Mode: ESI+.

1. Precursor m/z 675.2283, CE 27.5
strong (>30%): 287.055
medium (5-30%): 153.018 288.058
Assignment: Tentative composition C33H39O15+. (p = 0.51).
Fragment ions: m/z 287.055 C15H11O6+ | m/z 153.018 C7H5O4+

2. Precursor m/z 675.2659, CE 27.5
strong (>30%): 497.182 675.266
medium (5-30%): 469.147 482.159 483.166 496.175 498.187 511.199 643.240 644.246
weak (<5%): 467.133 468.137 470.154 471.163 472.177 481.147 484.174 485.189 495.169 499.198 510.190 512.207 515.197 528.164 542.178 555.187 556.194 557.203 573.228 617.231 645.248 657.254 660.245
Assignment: Unassigned.

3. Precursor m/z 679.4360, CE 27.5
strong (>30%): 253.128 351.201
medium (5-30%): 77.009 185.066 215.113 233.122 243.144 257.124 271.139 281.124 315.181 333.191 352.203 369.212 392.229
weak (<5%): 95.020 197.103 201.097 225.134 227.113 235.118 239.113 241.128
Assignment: Not annotated.

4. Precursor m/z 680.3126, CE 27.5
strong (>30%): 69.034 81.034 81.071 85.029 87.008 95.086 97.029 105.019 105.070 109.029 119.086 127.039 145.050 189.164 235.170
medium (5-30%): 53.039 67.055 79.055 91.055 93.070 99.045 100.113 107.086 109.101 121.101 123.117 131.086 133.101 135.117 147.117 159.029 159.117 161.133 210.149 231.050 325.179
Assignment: The ion is C30H50NO16+. (p = 0.97).
Fragment ions: m/z 235.170 C15H23O2+ | m/z 231.050 C9H11O7+ | m/z 210.149 C12H20NO2+ | m/z 189.164 C14H21+ | m/z 161.133 C12H17+ | m/z 159.117 C12H15+ | m/z 159.029 C6H7O5+ | m/z 147.117 C11H15+ | m/z 145.050 C6H9O4+ | m/z 135.117 C10H15+ | m/z 133.101 C10H13+ | m/z 131.086 C10H11+ | m/z 127.039 C6H7O3+ | m/z 123.117 C9H15+ | m/z 121.101 C9H13+ | m/z 119.086 C9H11+ | m/z 109.101 C8H13+ | m/z 109.029 C6H5O2+ | m/z 107.086 C8H11+ | m/z 105.070 C8H9+ | m/z 105.019 C3H5O4+ | m/z 99.045 C5H7O2+ | m/z 97.029 C5H5O2+ | m/z 95.086 C7H11+ | m/z 93.070 C7H9+ | m/z 91.055 C7H7+ | m/z 87.008 C3H3O3+ | m/z 85.029 C4H5O2+ | m/z 81.071 C6H9+ | m/z 81.034 C5H5O+ | m/z 79.055 C6H7+ | m/z 69.034 C4H5O+ | m/z 67.055 C5H7+ | m/z 53.039 C4H5+

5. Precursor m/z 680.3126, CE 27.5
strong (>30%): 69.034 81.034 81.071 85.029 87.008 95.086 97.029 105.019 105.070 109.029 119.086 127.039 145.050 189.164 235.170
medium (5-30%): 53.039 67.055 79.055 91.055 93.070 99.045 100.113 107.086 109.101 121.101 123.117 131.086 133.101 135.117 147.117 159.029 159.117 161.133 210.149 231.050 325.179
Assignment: The ion is C30H50NO16+. (p = 0.97).
Fragment ions: m/z 235.170 C15H23O2+ | m/z 231.050 C9H11O7+ | m/z 210.149 C12H20NO2+ | m/z 189.164 C14H21+ | m/z 161.133 C12H17+ | m/z 159.117 C12H15+ | m/z 159.029 C6H7O5+ | m/z 147.117 C11H15+ | m/z 145.050 C6H9O4+ | m/z 135.117 C10H15+ | m/z 133.101 C10H13+ | m/z 131.086 C10H11+ | m/z 127.039 C6H7O3+ | m/z 123.117 C9H15+ | m/z 121.101 C9H13+ | m/z 119.086 C9H11+ | m/z 109.101 C8H13+ | m/z 109.029 C6H5O2+ | m/z 107.086 C8H11+ | m/z 105.070 C8H9+ | m/z 105.019 C3H5O4+ | m/z 99.045 C5H7O2+ | m/z 97.029 C5H5O2+ | m/z 95.086 C7H11+ | m/z 93.070 C7H9+ | m/z 91.055 C7H7+ | m/z 87.008 C3H3O3+ | m/z 85.029 C4H5O2+ | m/z 81.071 C6H9+ | m/z 81.034 C5H5O+ | m/z 79.055 C6H7+ | m/z 69.034 C4H5O+ | m/z 67.055 C5H7+ | m/z 53.039 C4H5+

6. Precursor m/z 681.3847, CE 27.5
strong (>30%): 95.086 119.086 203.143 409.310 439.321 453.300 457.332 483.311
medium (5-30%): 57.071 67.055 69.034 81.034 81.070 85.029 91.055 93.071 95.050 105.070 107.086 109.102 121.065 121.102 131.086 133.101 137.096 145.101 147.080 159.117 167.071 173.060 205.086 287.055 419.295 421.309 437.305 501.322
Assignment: Likely formula C36H56O12 ([M+H]+, ion C36H57O12+). (p = 0.99).
Candidates for C36H56O12 [M+H]+, with the chance of each: Tenuifolin, CC1(C)CCC2(C(=O)O)CCC3(CO)C(=CCC4C5(C)CC(O)C(OC6OC(CO)C(O)C(O)C6O)C(C)(C(=O)O)C5CCC43C)C2C1, p=0.35 | other, p=0.65
Fragment ions: m/z 501.322 C30H45O6+ | m/z 483.311 C30H43O5+ | m/z 457.332 C29H45O4+ | m/z 453.300 C29H41O4+ | m/z 439.321 C29H43O3+ | m/z 437.305 C29H41O3+ | m/z 409.310 C28H41O2+ | m/z 287.055 C15H11O6+ | m/z 205.086 C12H13O3+ | m/z 203.143 C14H19O+ | m/z 173.060 C11H9O2+ | m/z 167.071 C9H11O3+ | m/z 159.117 C12H15+ | m/z 147.080 C10H11O+ | m/z 145.101 C11H13+ | m/z 137.096 C9H13O+ | m/z 133.101 C10H13+ | m/z 131.086 C10H11+ | m/z 121.102 C9H13+ | m/z 121.065 C8H9O+ | m/z 119.086 C9H11+ | m/z 109.102 C8H13+ | m/z 107.086 C8H11+ | m/z 105.070 C8H9+ | m/z 95.086 C7H11+ | m/z 95.050 C6H7O+ | m/z 93.071 C7H9+ | m/z 91.055 C7H7+ | m/z 85.029 C4H5O2+ | m/z 81.070 C6H9+ | m/z 81.034 C5H5O+ | m/z 69.034 C4H5O+ | m/z 67.055 C5H7+ | m/z 57.071 C4H9+

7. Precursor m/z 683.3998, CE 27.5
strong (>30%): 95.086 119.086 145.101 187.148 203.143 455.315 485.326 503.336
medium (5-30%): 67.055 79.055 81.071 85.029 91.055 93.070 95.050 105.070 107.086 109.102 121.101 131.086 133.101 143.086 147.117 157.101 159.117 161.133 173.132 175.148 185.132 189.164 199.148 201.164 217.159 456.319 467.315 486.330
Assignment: Likely formula C36H58O12 ([M+H]+, ion C36H59O12+). (p = 0.99).
Fragment ions: m/z 503.336 C30H47O6+ | m/z 485.326 C30H45O5+ | m/z 455.315 C29H43O4+ | m/z 217.159 C15H21O+ | m/z 203.143 C14H19O+ | m/z 201.164 C15H21+ | m/z 199.148 C15H19+ | m/z 189.164 C14H21+ | m/z 187.148 C14H19+ | m/z 185.132 C14H17+ | m/z 175.148 C13H19+ | m/z 173.132 C13H17+ | m/z 161.133 C12H17+ | m/z 159.117 C12H15+ | m/z 157.101 C12H13+ | m/z 147.117 C11H15+ | m/z 145.101 C11H13+ | m/z 143.086 C11H11+ | m/z 133.101 C10H13+ | m/z 131.086 C10H11+ | m/z 121.101 C9H13+ | m/z 119.086 C9H11+ | m/z 109.102 C8H13+ | m/z 107.086 C8H11+ | m/z 105.070 C8H9+ | m/z 95.086 C7H11+ | m/z 95.050 C6H7O+ | m/z 93.070 C7H9+ | m/z 91.055 C7H7+ | m/z 85.029 C4H5O2+ | m/z 81.071 C6H9+ | m/z 79.055 C6H7+ | m/z 67.055 C5H7+

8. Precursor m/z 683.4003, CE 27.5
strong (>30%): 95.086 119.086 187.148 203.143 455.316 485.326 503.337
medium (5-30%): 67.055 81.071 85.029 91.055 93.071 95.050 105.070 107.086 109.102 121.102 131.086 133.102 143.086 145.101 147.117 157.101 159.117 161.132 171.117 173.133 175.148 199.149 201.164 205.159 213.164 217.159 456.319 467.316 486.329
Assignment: Likely formula C36H58O12 ([M+H]+, ion C36H59O12+). (p = 0.99).
Fragment ions: m/z 503.337 C30H47O6+ | m/z 485.326 C30H45O5+ | m/z 455.316 C29H43O4+ | m/z 217.159 C15H21O+ | m/z 213.164 C16H21+ | m/z 205.159 C14H21O+ | m/z 203.143 C14H19O+ | m/z 201.164 C15H21+ | m/z 199.149 C15H19+ | m/z 187.148 C14H19+ | m/z 175.148 C13H19+ | m/z 173.133 C13H17+ | m/z 171.117 C13H15+ | m/z 161.132 C12H17+ | m/z 159.117 C12H15+ | m/z 157.101 C12H13+ | m/z 147.117 C11H15+ | m/z 145.101 C11H13+ | m/z 143.086 C11H11+ | m/z 133.102 C10H13+ | m/z 131.086 C10H11+ | m/z 121.102 C9H13+ | m/z 119.086 C9H11+ | m/z 109.102 C8H13+ | m/z 107.086 C8H11+ | m/z 105.070 C8H9+ | m/z 95.086 C7H11+ | m/z 95.050 C6H7O+ | m/z 93.071 C7H9+ | m/z 91.055 C7H7+ | m/z 85.029 C4H5O2+ | m/z 81.071 C6H9+ | m/z 67.055 C5H7+

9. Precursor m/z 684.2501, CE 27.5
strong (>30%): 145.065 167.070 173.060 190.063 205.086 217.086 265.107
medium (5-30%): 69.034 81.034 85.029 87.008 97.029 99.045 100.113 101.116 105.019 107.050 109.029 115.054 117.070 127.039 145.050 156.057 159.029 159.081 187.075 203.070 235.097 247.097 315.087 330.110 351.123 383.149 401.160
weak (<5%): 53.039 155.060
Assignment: Likely formula C31H38O16 ([M+NH4]+, ion C31H42NO16+). Likely class: Lignan glycosides. (p = 1.00).
Candidates for C31H38O16 [M+NH4]+, with the chance of each: COc1cc(C2OCC3C(c4cc(OC)c(OC5OC(COC(=O)CC(=O)O)C(O)C(O)C5O)c(OC)c4)OCC23)cc(OC)c1O (in silico), p=0.21 | other, p=0.79
Fragment ions: m/z 401.160 C22H25O7+ | m/z 383.149 C22H23O6+ | m/z 351.123 C21H19O5+ | m/z 330.110 C18H18O6+• | m/z 315.087 C17H15O6+ | m/z 265.107 C14H17O5+ | m/z 247.097 C14H15O4+ | m/z 235.097 C13H15O4+ | m/z 217.086 C13H13O3+ | m/z 205.086 C12H13O3+ | m/z 203.070 C12H11O3+ | m/z 190.063 C11H10O3+• | m/z 187.075 C12H11O2+ | m/z 173.060 C11H9O2+ | m/z 167.070 C9H11O3+ | m/z 159.081 C11H11O+ | m/z 159.029 C6H7O5+ | m/z 145.065 C10H9O+ | m/z 145.050 C6H9O4+ | m/z 127.039 C6H7O3+ | m/z 117.070 C9H9+ | m/z 115.054 C9H7+ | m/z 109.029 C6H5O2+ | m/z 107.050 C7H7O+ | m/z 105.019 C3H5O4+ | m/z 99.045 C5H7O2+ | m/z 97.029 C5H5O2+ | m/z 87.008 C3H3O3+ | m/z 85.029 C4H5O2+ | m/z 81.034 C5H5O+ | m/z 69.034 C4H5O+ | m/z 53.039 C4H5+

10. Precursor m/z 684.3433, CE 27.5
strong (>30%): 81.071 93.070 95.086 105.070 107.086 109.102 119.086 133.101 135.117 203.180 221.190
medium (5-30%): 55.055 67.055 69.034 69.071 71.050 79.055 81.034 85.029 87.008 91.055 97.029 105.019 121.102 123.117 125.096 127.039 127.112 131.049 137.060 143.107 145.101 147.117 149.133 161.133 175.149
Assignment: Likely formula C30H50O16 ([M+NH4]+, ion C30H54NO16+). (p = 0.97).
Fragment ions: m/z 221.190 C15H25O+ | m/z 203.180 C15H23+ | m/z 175.149 C13H19+ | m/z 161.133 C12H17+ | m/z 149.133 C11H17+ | m/z 147.117 C11H15+ | m/z 145.101 C11H13+ | m/z 143.107 C8H15O2+ | m/z 137.060 C8H9O2+ | m/z 135.117 C10H15+ | m/z 133.101 C10H13+ | m/z 131.049 C9H7O+ | m/z 127.112 C8H15O+ | m/z 127.039 C6H7O3+ | m/z 125.096 C8H13O+ | m/z 123.117 C9H15+ | m/z 121.102 C9H13+ | m/z 119.086 C9H11+ | m/z 109.102 C8H13+ | m/z 107.086 C8H11+ | m/z 105.070 C8H9+ | m/z 105.019 C3H5O4+ | m/z 97.029 C5H5O2+ | m/z 95.086 C7H11+ | m/z 93.070 C7H9+ | m/z 91.055 C7H7+ | m/z 87.008 C3H3O3+ | m/z 85.029 C4H5O2+ | m/z 81.071 C6H9+ | m/z 81.034 C5H5O+ | m/z 79.055 C6H7+ | m/z 71.050 C4H7O+ | m/z 69.071 C5H9+ | m/z 69.034 C4H5O+ | m/z 67.055 C5H7+ | m/z 55.055 C4H7+

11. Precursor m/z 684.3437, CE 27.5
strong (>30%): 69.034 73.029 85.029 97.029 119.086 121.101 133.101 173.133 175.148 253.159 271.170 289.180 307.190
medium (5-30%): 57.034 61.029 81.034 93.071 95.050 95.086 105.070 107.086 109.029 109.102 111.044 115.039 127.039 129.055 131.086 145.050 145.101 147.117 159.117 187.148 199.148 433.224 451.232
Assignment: Likely formula C30H50O16 ([M+NH4]+, ion C30H54NO16+). (p = 0.92).
Fragment ions: m/z 307.190 C18H27O4+ | m/z 289.180 C18H25O3+ | m/z 271.170 C18H23O2+ | m/z 253.159 C18H21O+ | m/z 199.148 C15H19+ | m/z 187.148 C14H19+ | m/z 175.148 C13H19+ | m/z 173.133 C13H17+ | m/z 159.117 C12H15+ | m/z 147.117 C11H15+ | m/z 145.101 C11H13+ | m/z 145.050 C6H9O4+ | m/z 133.101 C10H13+ | m/z 131.086 C10H11+ | m/z 129.055 C6H9O3+ | m/z 127.039 C6H7O3+ | m/z 121.101 C9H13+ | m/z 119.086 C9H11+ | m/z 115.039 C5H7O3+ | m/z 111.044 C6H7O2+ | m/z 109.102 C8H13+ | m/z 109.029 C6H5O2+ | m/z 107.086 C8H11+ | m/z 105.070 C8H9+ | m/z 97.029 C5H5O2+ | m/z 95.086 C7H11+ | m/z 95.050 C6H7O+ | m/z 93.071 C7H9+ | m/z 85.029 C4H5O2+ | m/z 81.034 C5H5O+ | m/z 73.029 C3H5O2+ | m/z 69.034 C4H5O+ | m/z 61.029 C2H5O2+ | m/z 57.034 C3H5O+

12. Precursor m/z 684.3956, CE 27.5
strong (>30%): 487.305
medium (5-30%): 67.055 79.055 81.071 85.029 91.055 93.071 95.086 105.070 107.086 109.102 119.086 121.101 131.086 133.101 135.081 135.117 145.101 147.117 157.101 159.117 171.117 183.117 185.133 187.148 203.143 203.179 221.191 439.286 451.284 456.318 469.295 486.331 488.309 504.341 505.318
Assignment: The ion is C35H58NO12+. (p = 0.99).
Fragment ions: m/z 505.318 C29H45O7+ | m/z 487.305 C29H43O6+ | m/z 456.318 C21H46NO9+ | m/z 221.191 C15H25O+ | m/z 203.179 C15H23+ | m/z 203.143 C14H19O+ | m/z 187.148 C14H19+ | m/z 185.133 C14H17+ | m/z 183.117 C14H15+ | m/z 171.117 C13H15+ | m/z 159.117 C12H15+ | m/z 157.101 C12H13+ | m/z 147.117 C11H15+ | m/z 145.101 C11H13+ | m/z 135.117 C10H15+ | m/z 135.081 C9H11O+ | m/z 133.101 C10H13+ | m/z 131.086 C10H11+ | m/z 121.101 C9H13+ | m/z 119.086 C9H11+ | m/z 109.102 C8H13+ | m/z 107.086 C8H11+ | m/z 105.070 C8H9+ | m/z 95.086 C7H11+ | m/z 93.071 C7H9+ | m/z 91.055 C7H7+ | m/z 85.029 C4H5O2+ | m/z 81.071 C6H9+ | m/z 79.055 C6H7+ | m/z 67.055 C5H7+

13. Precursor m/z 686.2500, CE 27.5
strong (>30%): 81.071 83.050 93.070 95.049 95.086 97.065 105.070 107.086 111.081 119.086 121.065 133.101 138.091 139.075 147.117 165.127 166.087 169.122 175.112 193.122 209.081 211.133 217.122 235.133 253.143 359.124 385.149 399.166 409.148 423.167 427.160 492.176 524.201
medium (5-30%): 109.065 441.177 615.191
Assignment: Formula only (level 4): ion C27H44NO19+; adduct uncertain.
Fragment ions: m/z 441.177 C21H29O10+ | m/z 427.160 C20H27O10+ | m/z 399.166 C19H27O9+ | m/z 385.149 C18H25O9+ | m/z 253.143 C14H21O4+ | m/z 235.133 C14H19O3+ | m/z 217.122 C14H17O2+ | m/z 211.133 C12H19O3+ | m/z 209.081 C11H13O4+ | m/z 193.122 C12H17O2+ | m/z 175.112 C12H15O+ | m/z 169.122 C10H17O2+ | m/z 166.087 C9H12NO2+ | m/z 165.127 C11H17O+ | m/z 147.117 C11H15+ | m/z 139.075 C8H11O2+ | m/z 133.101 C10H13+ | m/z 121.065 C8H9O+ | m/z 119.086 C9H11+ | m/z 111.081 C7H11O+ | m/z 109.065 C7H9O+ | m/z 107.086 C8H11+ | m/z 105.070 C8H9+ | m/z 97.065 C6H9O+ | m/z 95.086 C7H11+ | m/z 95.049 C6H7O+ | m/z 93.070 C7H9+ | m/z 83.050 C5H7O+ | m/z 81.071 C6H9+

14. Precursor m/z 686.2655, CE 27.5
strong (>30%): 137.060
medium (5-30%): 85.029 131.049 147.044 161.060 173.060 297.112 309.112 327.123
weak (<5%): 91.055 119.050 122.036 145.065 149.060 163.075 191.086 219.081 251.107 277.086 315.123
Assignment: Likely formula C31H40O16 ([M+NH4]+, ion C31H44NO16+). (p = 0.96).
Fragment ions: m/z 327.123 C19H19O5+ | m/z 309.112 C19H17O4+ | m/z 297.112 C18H17O4+ | m/z 251.107 C17H15O2+ | m/z 219.081 C16H11O+ | m/z 173.060 C11H9O2+ | m/z 161.060 C10H9O2+ | m/z 147.044 C9H7O2+ | m/z 137.060 C8H9O2+ | m/z 131.049 C9H7O+ | m/z 119.050 C8H7O+ | m/z 85.029 C4H5O2+

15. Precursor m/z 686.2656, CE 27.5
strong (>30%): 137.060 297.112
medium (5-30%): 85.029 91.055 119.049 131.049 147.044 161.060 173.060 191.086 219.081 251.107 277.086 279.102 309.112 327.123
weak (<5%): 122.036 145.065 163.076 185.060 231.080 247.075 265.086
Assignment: Likely formula C31H40O16 ([M+NH4]+, ion C31H44NO16+). (p = 0.96).
Fragment ions: m/z 327.123 C19H19O5+ | m/z 309.112 C19H17O4+ | m/z 297.112 C18H17O4+ | m/z 279.102 C18H15O3+ | m/z 277.086 C18H13O3+ | m/z 265.086 C17H13O3+ | m/z 251.107 C17H15O2+ | m/z 231.080 C17H11O+ | m/z 219.081 C16H11O+ | m/z 191.086 C15H11+ | m/z 173.060 C11H9O2+ | m/z 163.076 C10H11O2+ | m/z 161.060 C10H9O2+ | m/z 147.044 C9H7O2+ | m/z 145.065 C10H9O+ | m/z 137.060 C8H9O2+ | m/z 131.049 C9H7O+ | m/z 119.049 C8H7O+ | m/z 91.055 C7H7+ | m/z 85.029 C4H5O2+

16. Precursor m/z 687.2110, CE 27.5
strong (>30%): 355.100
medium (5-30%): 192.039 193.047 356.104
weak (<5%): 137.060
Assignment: The ion is C28H40NaO18+. Likely class: Organooxygen compounds. (p = 0.94).
Fragment ions: m/z 355.100 C14H20NaO9+ | m/z 193.047 C8H10NaO4+ | m/z 192.039 C8H9NaO4+•

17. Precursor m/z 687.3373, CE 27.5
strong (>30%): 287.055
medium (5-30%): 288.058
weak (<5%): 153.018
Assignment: The ion is C37H51O12+. (p = 0.97).
Fragment ions: m/z 287.055 C15H11O6+ | m/z 153.018 C7H5O4+

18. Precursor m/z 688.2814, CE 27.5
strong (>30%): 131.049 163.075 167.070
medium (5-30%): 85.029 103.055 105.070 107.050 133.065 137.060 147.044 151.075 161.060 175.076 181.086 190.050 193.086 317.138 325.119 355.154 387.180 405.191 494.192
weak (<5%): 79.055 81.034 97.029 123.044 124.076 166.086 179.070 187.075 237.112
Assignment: Likely formula C31H42O16 ([M+NH4]+, ion C31H46NO16+). (p = 0.97).
Fragment ions: m/z 405.191 C22H29O7+ | m/z 387.180 C22H27O6+ | m/z 355.154 C21H23O5+ | m/z 317.138 C18H21O5+ | m/z 193.086 C11H13O3+ | m/z 190.050 C10H8NO3+ | m/z 181.086 C10H13O3+ | m/z 175.076 C11H11O2+ | m/z 167.070 C9H11O3+ | m/z 163.075 C10H11O2+ | m/z 161.060 C10H9O2+ | m/z 151.075 C9H11O2+ | m/z 147.044 C9H7O2+ | m/z 137.060 C8H9O2+ | m/z 133.065 C9H9O+ | m/z 131.049 C9H7O+ | m/z 123.044 C7H7O2+ | m/z 107.050 C7H7O+ | m/z 105.070 C8H9+ | m/z 103.055 C8H7+ | m/z 85.029 C4H5O2+

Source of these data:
Organism listed for the study: Platycodon grandiflorus
Instrument: Q Exactive
Data set: Reference metabolome of Platycodon grandiflorus, several tissues, redundant spectra removed
